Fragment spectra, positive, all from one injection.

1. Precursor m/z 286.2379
81.070 10 C6H9+
83.086 7 C6H11+
85.101 14 C6H13+
93.070 5 C7H9+
95.086 18 C7H11+
97.101 6 C7H13+
107.086 9 C8H11+
109.101 17 C8H13+
111.081 5 C7H11O+
121.101 13 C9H13+
123.117 7 C9H15+
135.081 7 C9H11O+
135.117 13 C10H15+
137.096 5 C9H13O+
149.133 7 C11H17+
152.144 5 C10H18N+
191.143 6 C13H19O+ (loss of C3H13NO2)
191.180 13 C14H23+ (loss of C2H9NO3)
195.138 47
208.206 16 C14H26N+ (loss of C2H6O3)
209.190 8 C14H25O+ (loss of C2H7NO2)
219.138 6
236.201 6 C15H26NO+ (loss of CH6O2)
237.150 5
251.201 14 C16H27O2+ (loss of H2O + NH3)
254.212 100 C15H28NO2+ (loss of CH4O)
269.176 36
269.210 6
ID: C16H32NO3+; most likely C16H31NO3 as [M+H]+. No structure assigned. Eluted at 10.0 min.

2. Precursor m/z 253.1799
81.070 5 C6H9+
93.070 4 C7H9+
95.049 4 C6H7O+
95.086 8 C7H11+
97.029 7 C5H5O2+
99.080 7 C6H11O+
105.070 4
107.086 6 C8H11+
109.101 7 C8H13+
119.086 6 C9H11+
121.101 5 C9H13+
123.044 7 C7H7O2+
123.081 5 C8H11O+
133.101 6 C10H13+
137.096 5 C9H13O+
141.055 40 C7H9O3+
147.117 5 C11H15+
151.112 4
161.096 4
161.133 5 C12H17+ (loss of C3H8O3)
175.148 7 C13H19+ (loss of C2H6O3)
179.086 5
179.107 18 C11H15O2+ (loss of C4H10O)
193.159 7 C13H21O+ (loss of C2H4O2)
197.117 100 C11H17O3+ (loss of C4H8)
221.118 6
221.154 10 C14H21O2+ (loss of CH4O)
253.181 20 C15H25O3+ precursor
ID: C15H25O3+; most likely C15H24O3 as [M+H]+. No structure assigned. Eluted at 10.0 min.

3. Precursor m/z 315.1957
81.070 7 C6H9+
93.070 5 C7H9+
95.086 9 C7H11+
105.034 18 C7H5O+
107.086 6 C8H11+
109.101 9 C8H13+
119.086 4 C9H11+
121.101 6 C9H13+
133.101 4 C10H13+
145.101 5 C11H13+
149.060 100 C9H9O2+
157.101 5 C12H13+
171.117 4 C13H15+
185.096 6 C13H13O+
195.117 6 C15H15+
197.133 4 C15H17+
199.112 4 C14H15O+
213.128 4 C15H17O+
223.064 5
223.113 8
225.043 8
241.123 8 C16H17O2+ (loss of C4H10O)
255.138 5 C17H19O2+ (loss of C3H8O)
255.175 5 C18H23O+ (loss of C2H4O2)
269.190 5 C19H25O+ (loss of CH2O2)
279.175 6 C20H23O+ (loss of 2 H2O)
297.185 14 C20H25O2+ (loss of H2O)
315.196 22 C20H27O3+ precursor
ID: Composition C20H27O3+; not identified further. Eluted at 10.0 min.

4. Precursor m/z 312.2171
81.070 5 C6H9+
83.086 4 C6H11+
95.086 7 C7H11+
107.086 6 C8H11+
109.101 6 C8H13+
119.086 6 C9H11+
121.028 7 C7H5O2+
121.101 6 C9H13+
123.081 4 C8H11O+
133.101 5 C10H13+
135.117 6 C10H15+
147.117 4 C11H15+
165.055 18 C9H9O3+
179.107 7 C11H15O2+
183.065 23 C9H11O4+
193.123 8 C12H17O2+
199.148 5 C15H19+
203.107 4
217.159 9 C15H21O+ (loss of C2H9NO3)
221.117 19
235.169 5 C15H23O2+ (loss of C2H7NO2)
239.128 100 C13H19O4+ (loss of C4H11N)
245.154 14 C16H21O2+ (loss of CH9NO2)
249.185 6 C16H25O2+ (loss of CH5NO2)
263.165 13 C16H23O3+ (loss of CH7NO)
277.180 11 C17H25O3+ (loss of H2O + NH3)
277.216 10
295.191 69 C17H27O4+ (loss of NH3)
ID: C17H30NO4+; most likely C17H26O4 as [M+NH4]+. No structure assigned. Eluted at 10.0 min.

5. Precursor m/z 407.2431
81.070 9 C6H9+
93.070 7 C7H9+
95.086 8 C7H11+
105.070 6 C8H9+
107.086 7 C8H11+
119.086 7 C9H11+
121.065 8 C8H9O+
121.101 7 C9H13+
123.081 8 C8H11O+
123.117 16 C9H15+
133.101 6 C10H13+
157.101 6 C12H13+
159.117 6 C12H15+
175.112 6 C12H15O+
185.132 7 C14H17+
203.107 7 C13H15O2+
213.127 8 C15H17O+
231.102 11 C14H15O3+
241.123 8
259.133 10 C16H19O3+
287.128 29
301.180 47 C19H25O3+
311.200 10 C21H27O2+ (loss of C2H8O4)
329.211 34 C21H29O3+ (loss of C2H6O3)
334.274 10
339.196 15 C22H27O3+ (loss of CH8O3)
357.206 100 C22H29O4+ (loss of CH6O2)
375.218 13 C22H31O5+ (loss of CH4O)
ID: C23H35O6+; most likely C23H34O6 as [M+H]+. No structure assigned. Eluted at 10.0 min.

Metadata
Source given for the study: environmental samples
Mass spectrometer: Q Exactive
Study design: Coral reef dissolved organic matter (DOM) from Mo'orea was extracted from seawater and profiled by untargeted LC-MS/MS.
Setting: coral reef, Mo'orea
Material: seawater DOM (PPL extract)
Method: Q Exactive LC-MS/MS, PPL extract
Data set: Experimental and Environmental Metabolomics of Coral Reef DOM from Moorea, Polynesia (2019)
